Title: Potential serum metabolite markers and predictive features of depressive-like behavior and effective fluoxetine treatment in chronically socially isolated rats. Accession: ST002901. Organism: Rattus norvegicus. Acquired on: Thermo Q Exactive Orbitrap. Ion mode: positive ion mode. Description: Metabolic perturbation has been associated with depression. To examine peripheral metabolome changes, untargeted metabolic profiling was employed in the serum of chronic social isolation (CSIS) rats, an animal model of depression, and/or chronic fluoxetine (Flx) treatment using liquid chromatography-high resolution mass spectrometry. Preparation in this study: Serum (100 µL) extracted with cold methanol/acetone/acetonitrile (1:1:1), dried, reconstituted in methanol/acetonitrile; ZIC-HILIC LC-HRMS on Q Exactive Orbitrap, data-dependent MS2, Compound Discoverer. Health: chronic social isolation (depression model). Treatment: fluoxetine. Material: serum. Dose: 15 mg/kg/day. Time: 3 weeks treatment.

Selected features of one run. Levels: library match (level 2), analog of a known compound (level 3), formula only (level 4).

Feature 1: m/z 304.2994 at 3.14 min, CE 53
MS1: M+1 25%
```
58.0657: 25 <C3H8N+>
65.0390: 13 <C5H5+>
91.0546: 100 <C7H7+>
212.2382: 5 <C14H30N+>
304.3008: 22 <C21H38N+ precursor>
```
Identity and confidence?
Composition C21H38N+; not identified further. Likely class: Benzene and substituted derivatives.

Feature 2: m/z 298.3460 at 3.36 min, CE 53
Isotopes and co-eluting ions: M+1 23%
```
57.0703: 9 <C4H9+>
58.0656: 10 <C3H8N+>
71.0859: 3 <C5H11+>
72.0811: 6 <C4H10N+>
74.0967: 32 <C4H12N+>
90.0741: 2
190.8164: 2
298.3476: 100 <C20H44N+ precursor>
```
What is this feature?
Composition C20H44N+; not identified further. Likely class: Organonitrogen compounds.

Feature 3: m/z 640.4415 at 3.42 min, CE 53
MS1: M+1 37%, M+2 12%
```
50.0483: 8
53.0391: 8 <C4H5+>
55.0547: 34 <C4H7+>
57.0704: 70 <C4H9+>
65.0389: 16 <C5H5+>
67.0546: 45 <C5H7+>
68.9975: 34 <C3HO2+>
71.0859: 23 <C5H11+>
79.0547: 16 <C6H7+>
81.0702: 23 <C6H9+>
85.1016: 15 <C6H13+>
91.0545: 15 <C7H7+>
95.0497: 39 <C6H7O+>
95.0859: 13 <C7H11+>
103.0547: 11 <C8H7+>
107.0496: 41 <C7H7O+>
110.0368: 23 <C6H6O2+•>
123.0444: 51 <C7H7O2+>
125.0601: 23 <C7H9O2+>
137.9956: 10
149.0603: 23 <C9H9O2+>
163.0759: 13 <C10H11O2+>
307.9706: 12
315.3254: 11
447.3856: 57 <C29H51O3+>
640.4432: 100 <C35H62NO9+ precursor>
```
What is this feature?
Ion C35H62NO9+, likely [M+NH4]+ of C35H58O9; structure open.
Possible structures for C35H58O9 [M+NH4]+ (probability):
- CCCCCCCCCCCCCCCCCCCCCC(=O)Cc1cc(O)cc(OC2OC(C(=O)O)C(O)C(O)C2O)c1 (in silico): 0.22
- something else: 0.78

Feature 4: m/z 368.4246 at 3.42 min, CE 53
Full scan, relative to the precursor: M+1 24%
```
57.0704: 8 <C4H9+>
58.0657: 8 <C3H8N+>
60.0459: 6
60.0813: 64 <C3H10N+>
101.1140: 7
368.4263: 100 <C25H54N+ precursor>
```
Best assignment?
Composition C25H54N+; not identified further. Likely class: Organonitrogen compounds.

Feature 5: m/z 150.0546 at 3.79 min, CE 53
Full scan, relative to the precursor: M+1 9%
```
53.0391: 28 <C4H5+>
65.0390: 36 <C5H5+>
67.0546: 63 <C5H7+>
94.0655: 91 <C6H8N+>
122.0606: 38 <C7H8NO+>
150.0556: 100 <C8H8NO2+ precursor>
```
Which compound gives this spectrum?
Pyridoxal, C8H9NO3, [M+H-H2O]+, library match (level 2). SMILES Cc1ncc(CO)c(C=O)c1O. Compound class: Organoheterocyclic compounds > Pyridines and derivatives.

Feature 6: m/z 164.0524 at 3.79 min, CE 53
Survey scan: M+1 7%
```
53.0390: 9 <C4H5+>
60.9913: 4
65.0390: 4 <C5H5+>
79.0545: 24 <C6H7+>
91.0547: 7 <C7H7+>
91.9506: 10
95.0496: 20
103.0547: 21 <C8H7+>
105.0704: 32 <C8H9+>
123.0555: 7
129.0659: 6
130.0660: 7 <C9H8N+>
131.0740: 6 <C9H9N+•>
149.0304: 8 <C8H7NS+•>
164.0533: 100 <C9H10NS+ precursor>
```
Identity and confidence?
Composition C9H10NS+; not identified further.

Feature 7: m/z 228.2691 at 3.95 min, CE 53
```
57.0704: 36 <C4H9+>
71.0858: 13 <C5H11+>
91.9496: 9
216.2659: 11
228.2693: 100 <C15H34N+ precursor>
```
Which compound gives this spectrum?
Composition C15H34N+; not identified further. Likely class: Organonitrogen compounds.

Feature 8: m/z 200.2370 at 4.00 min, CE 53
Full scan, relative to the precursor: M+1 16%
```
57.0704: 36 <C4H9+>
64.9227: 3
71.0859: 11 <C5H11+>
80.0858: 4
102.8692: 4
143.9044: 4
200.2380: 100 <C13H30N+ precursor>
```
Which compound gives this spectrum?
Composition C13H30N+; not identified further. Likely class: Organonitrogen compounds.

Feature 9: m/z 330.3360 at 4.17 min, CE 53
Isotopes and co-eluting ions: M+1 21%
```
57.0704: 19 <C4H9+>
58.0656: 4
69.0701: 3 <C5H9+>
70.0655: 37
71.0859: 3 <C5H11+>
88.0760: 20
102.0918: 7
106.0868: 13
113.9139: 3
136.9760: 4
180.1192: 4
312.3271: 10 <C20H42NO+>
330.3377: 100 <C20H44NO2+ precursor>
```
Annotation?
Composition C20H44NO2+; not identified further.

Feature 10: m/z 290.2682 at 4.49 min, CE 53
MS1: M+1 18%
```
57.0704: 17 <C4H9+>
70.0654: 34 <C4H8N+>
88.0761: 33 <C4H10NO+>
102.0917: 26 <C5H12NO+>
228.2331: 40 <C14H30NO+>
262.0508: 6
290.2699: 100 <C16H36NO3+ precursor>
```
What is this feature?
Composition C16H36NO3+; not identified further. Likely class: Organonitrogen compounds.

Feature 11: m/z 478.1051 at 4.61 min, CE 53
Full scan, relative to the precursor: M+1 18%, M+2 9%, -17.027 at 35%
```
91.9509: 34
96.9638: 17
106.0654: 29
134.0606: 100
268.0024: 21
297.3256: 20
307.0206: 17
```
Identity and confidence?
Unassigned.

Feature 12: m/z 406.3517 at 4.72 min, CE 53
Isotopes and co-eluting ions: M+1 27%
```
57.0705: 20 <C4H9+>
70.0654: 71 <C4H8N+>
84.0809: 24 <C5H10N+>
146.1182: 24 <C7H16NO2+>
171.8051: 19
180.2187: 16
300.2899: 34 <C18H38NO2+>
351.8361: 19
406.3561: 100 <C22H48NO5+ precursor>
```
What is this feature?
Tentative composition C22H48NO5+.

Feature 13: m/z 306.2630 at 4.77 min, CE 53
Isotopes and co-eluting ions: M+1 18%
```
54.0109: 12
57.0704: 17 <C4H9+>
70.0655: 51 <C4H8N+>
103.1305: 16
123.8999: 14
132.1022: 25 <C6H14NO2+>
146.1180: 24 <C7H16NO2+>
244.2284: 50 <C14H30NO2+>
306.2647: 100 <C16H36NO4+ precursor>
```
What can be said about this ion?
Ion C16H36NO4+, likely [M+H]+ of C16H35NO4; structure open.
Possible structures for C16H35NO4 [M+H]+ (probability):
- 2-[2-[2-(2-hydroxyethoxy)ethyl-octylamino]ethoxy]ethanol, CCCCCCCCN(CCOCCO)CCOCCO: 0.48
- something else: 0.52

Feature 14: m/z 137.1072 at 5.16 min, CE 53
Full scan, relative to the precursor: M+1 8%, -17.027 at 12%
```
64.8920: 4
73.0776: 4
95.0607: 20 <C5H7N2+>
95.0660: 5
96.0684: 12
109.0764: 9 <C6H9N2+>
120.1086: 5
137.1078: 100 <C8H13N2+ precursor>
```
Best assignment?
Composition C8H13N2+; not identified further.

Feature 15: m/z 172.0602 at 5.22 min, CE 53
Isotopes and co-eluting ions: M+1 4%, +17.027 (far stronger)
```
56.0500: 17 <C3H6N+>
84.0447: 100 <C4H6NO+>
85.0434: 4
85.0479: 22
130.0507: 31 <C5H8NO3+>
131.0536: 6
```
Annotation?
Composition C7H10NO4+; not identified further.
Possible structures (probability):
- 1-acetyl-5-oxopyrrolidine-2-carboxylic acid, CC(=O)N1C(=O)CCC1C(=O)O as [M+H]+: 0.12
- N-acetyl-dl-glutamic acid, CC(=O)NC(CCC(=O)O)C(=O)O as [M+H-H2O]+: 0.03
- something else: 0.85

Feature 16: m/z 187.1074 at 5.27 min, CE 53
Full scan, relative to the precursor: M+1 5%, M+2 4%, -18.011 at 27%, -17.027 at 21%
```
54.9343: 16
55.0547: 52 <C4H7+>
56.0500: 21 <C3H6N+>
74.0240: 22 <C2H4NO2+>
82.0654: 100 <C5H8N+>
120.8967: 17
128.0710: 24 <C6H10NO2+>
141.1032: 24 <C7H13N2O+>
170.0803: 23
187.1093: 20 <C8H15N2O3+ precursor>
```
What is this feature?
Composition C8H15N2O3+; not identified further. Likely class: Carboxylic acids and derivatives.

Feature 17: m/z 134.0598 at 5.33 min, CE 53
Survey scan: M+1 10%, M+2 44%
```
58.9717: 21
67.9232: 22
106.0656: 30 <C7H8N+>
107.0494: 35 <C7H7O+>
134.0605: 100 <C8H8NO+ precursor>
```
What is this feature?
Composition C8H8NO+; not identified further.
Possible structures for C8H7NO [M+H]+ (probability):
- 2,3-dihydroindol-7-one, O=C1C=CC=C2CCN=C12: 0.39
- 3-(5-azabicyclo[2.1.1]hexa-1(5),2-dien-6-yl)prop-2-enal, O=CC=CC1C2=NC1C=C2: 0.13
- 4-Hydroxyphenylacetonitrile, N#CCc1ccc(O)cc1: 0.10
- something else: 0.38

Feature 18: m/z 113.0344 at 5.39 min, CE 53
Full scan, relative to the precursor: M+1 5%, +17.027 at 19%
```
70.0291: 50 <C3H4NO+>
85.1122: 15
85.9995: 16
96.0084: 25 <C4H2NO2+>
113.0352: 100 <C4H5N2O2+ precursor>
```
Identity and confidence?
Ion C4H5N2O2+, likely [M+H]+ of C4H4N2O2; structure open.
Possible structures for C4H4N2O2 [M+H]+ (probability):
- Uracil, O=c1cc[nH]c(=O)[nH]1: 0.38
- something else: 0.62

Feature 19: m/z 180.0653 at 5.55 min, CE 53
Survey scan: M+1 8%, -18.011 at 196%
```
56.9427: 63
65.0699: 23
72.9373: 54
79.0545: 47 <C6H7+>
89.0389: 56 <C7H5+>
95.0490: 23 <C6H7O+>
106.0655: 56 <C7H8N+>
113.9647: 30
116.0500: 66 <C8H6N+>
119.8599: 23
134.0606: 89 <C8H8NO+>
139.0505: 24
144.0448: 27 <C9H6NO+>
162.0556: 95 <C9H8NO2+>
180.0663: 100 <C9H10NO3+ precursor>
```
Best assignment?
Ion C9H10NO3+, likely [M+H]+ of C9H9NO3; structure open.

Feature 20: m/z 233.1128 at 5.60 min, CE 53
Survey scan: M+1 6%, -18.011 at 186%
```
56.0500: 40 <C3H6N+>
62.0604: 20 <C2H8NO+>
80.8869: 9
84.0447: 100 <C4H6NO+>
84.0813: 13 <C5H10N+>
127.0876: 12 <C6H11N2O+>
128.0711: 45 <C6H10NO2+>
130.0503: 21 <C5H8NO3+>
```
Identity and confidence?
Ion C9H17N2O5+, likely [M+H]+ of C9H16N2O5; structure open. Likely class: Carboxylic acids and derivatives.
Possible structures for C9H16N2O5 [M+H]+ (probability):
- 2-acetamido-5-(2-hydroxyethylamino)-5-oxopentanoic acid, CC(=O)NC(CCC(=O)NCCO)C(=O)O (in silico): 0.16
- something else: 0.84
